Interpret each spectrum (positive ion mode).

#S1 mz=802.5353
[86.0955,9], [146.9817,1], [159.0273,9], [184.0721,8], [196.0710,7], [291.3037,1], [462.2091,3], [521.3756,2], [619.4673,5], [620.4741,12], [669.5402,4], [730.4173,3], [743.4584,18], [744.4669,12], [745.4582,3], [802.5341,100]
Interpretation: Ion C44H78NNaO8P+, likely [M+Na]+ of C44H78NO8P; structure open. Class: Glycerophospholipids. tR 11.5 min.
Peaks: 86.0955 C5H12N+ | 146.9817 C2H5NaO4P+ | 620.4741 C35H68NNaO4P+ | 743.4584 C41H69NaO8P+ (loss of C3H9N) | 744.4669 C41H70NaO8P+• | 802.5341 C44H78NNaO8P+ precursor

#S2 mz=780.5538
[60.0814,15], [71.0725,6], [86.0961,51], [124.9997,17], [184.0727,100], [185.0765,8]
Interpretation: Lipid: PC 36:5 (C44H78NO8P, [M+H]+). tR 11.5 min.
Peaks: 60.0814 C3H10N+ | 86.0961 C5H12N+ | 124.9997 C2H6O4P+

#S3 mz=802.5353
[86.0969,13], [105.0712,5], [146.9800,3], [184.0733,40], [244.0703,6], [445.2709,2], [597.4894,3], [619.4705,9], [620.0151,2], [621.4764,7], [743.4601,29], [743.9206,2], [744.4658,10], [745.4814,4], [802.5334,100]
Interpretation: Composition C44H78NNaO8P+; not identified further. Class: Glycerophospholipids. tR 11.6 min.
Peaks: 86.0969 C5H12N+ | 244.0703 C8H16NNaO4P+ | 597.4894 C39H65O4+ | 743.4601 C41H69NaO8P+ (loss of C3H9N) | 802.5334 C44H78NNaO8P+ precursor

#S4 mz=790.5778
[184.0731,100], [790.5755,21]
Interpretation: Lipid: PC O-38:7 (C46H80NO7P, [M+H]+). tR 11.6 min.

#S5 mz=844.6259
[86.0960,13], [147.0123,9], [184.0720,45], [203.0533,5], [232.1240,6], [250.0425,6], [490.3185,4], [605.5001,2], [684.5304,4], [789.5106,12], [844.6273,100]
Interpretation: Lipid: PC O-42:8 (C50H86NO7P, [M+H]+). tR 11.6 min.
Peaks: 86.0960 C5H12N+ | 684.5304 C39H75NO6P+ | 844.6273 C50H87NO7P+ precursor

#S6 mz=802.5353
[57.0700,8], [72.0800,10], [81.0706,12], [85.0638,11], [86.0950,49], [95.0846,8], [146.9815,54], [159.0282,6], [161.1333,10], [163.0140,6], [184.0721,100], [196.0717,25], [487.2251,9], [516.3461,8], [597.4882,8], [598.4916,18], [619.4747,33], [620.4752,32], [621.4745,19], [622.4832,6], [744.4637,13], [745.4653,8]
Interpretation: Composition C44H78NNaO8P+; not identified further. Class: Glycerophospholipids. tR 11.5 min.
Peaks: 57.0700 C4H9+ | 72.0800 C4H10N+ | 81.0706 C6H9+ | 85.0638 C5H9O+ | 95.0846 C7H11+ | 146.9815 C2H5NaO4P+ | 159.0282 C6H7O5+ | 161.1333 C12H17+ | 516.3461 C27H51NO6P+ | 598.4916 C33H70NNaO4P+ | 619.4747 C41H63O4+ | 620.4752 C35H68NNaO4P+

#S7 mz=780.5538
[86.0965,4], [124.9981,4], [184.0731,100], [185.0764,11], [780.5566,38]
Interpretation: Fragments are those of a phosphatidylcholine. Mass fits PC 36:5, C44H78NO8P, as [M+H]+. Sum composition; the individual chains are not resolved. tR 11.6 min.
Peaks: 86.0965 C5H12N+ | 780.5566 C44H79NO8P+ precursor

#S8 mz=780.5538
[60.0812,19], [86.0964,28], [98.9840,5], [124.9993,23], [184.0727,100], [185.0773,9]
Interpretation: PC 36:5, C44H78NO8P, [M+H]+; phosphatidylcholine by its class-specific fragments. tR 11.5 min.
Peaks: 60.0812 C3H10N+ | 86.0964 C5H12N+ | 98.9840 H4O4P+ | 124.9993 C2H6O4P+

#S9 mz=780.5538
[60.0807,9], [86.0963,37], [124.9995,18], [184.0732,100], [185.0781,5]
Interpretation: PC 36:5, C44H78NO8P, [M+H]+; phosphatidylcholine by its class-specific fragments. tR 11.6 min.
Peaks: 60.0807 C3H10N+ | 86.0963 C5H12N+ | 124.9995 C2H6O4P+

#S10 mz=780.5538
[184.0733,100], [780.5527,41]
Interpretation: Level 3: PC 36:5 | C44H78NO8P | [M+H]+. tR 11.5 min.

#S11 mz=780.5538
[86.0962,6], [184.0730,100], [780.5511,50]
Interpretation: Level 3: PC 36:5 | C44H78NO8P | [M+H]+. Sum composition; the individual chains are not resolved. tR 11.5 min.
Peaks: 86.0962 C5H12N+ | 780.5511 C44H79NO8P+ precursor

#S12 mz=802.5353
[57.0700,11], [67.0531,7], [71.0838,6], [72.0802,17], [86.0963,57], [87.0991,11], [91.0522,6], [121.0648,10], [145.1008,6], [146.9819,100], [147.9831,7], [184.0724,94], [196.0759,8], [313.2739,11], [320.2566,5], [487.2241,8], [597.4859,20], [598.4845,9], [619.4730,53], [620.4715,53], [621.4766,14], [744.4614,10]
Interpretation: Composition C44H78NNaO8P+; not identified further. Class: Glycerophospholipids. tR 11.6 min.
Peaks: 57.0700 C4H9+ | 72.0802 C4H10N+ | 86.0963 C5H12N+ | 121.0648 C8H9O+ | 145.1008 C11H13+ | 146.9819 C2H5NaO4P+ | 196.0759 C13H10NO+ | 313.2739 C19H37O3+ | 487.2241 C25H37NaO6P+ | 619.4730 C41H63O4+

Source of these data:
Sample origin: Tunicata
Mass spectrometer: 6545 Q-TOF LC/MS
Preparation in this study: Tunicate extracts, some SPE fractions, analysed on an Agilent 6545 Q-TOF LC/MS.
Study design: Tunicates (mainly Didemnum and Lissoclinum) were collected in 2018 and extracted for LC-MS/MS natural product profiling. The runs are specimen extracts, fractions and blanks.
Material: tunicate
Method: Agilent 6545 Q-TOF LC/MS
Study: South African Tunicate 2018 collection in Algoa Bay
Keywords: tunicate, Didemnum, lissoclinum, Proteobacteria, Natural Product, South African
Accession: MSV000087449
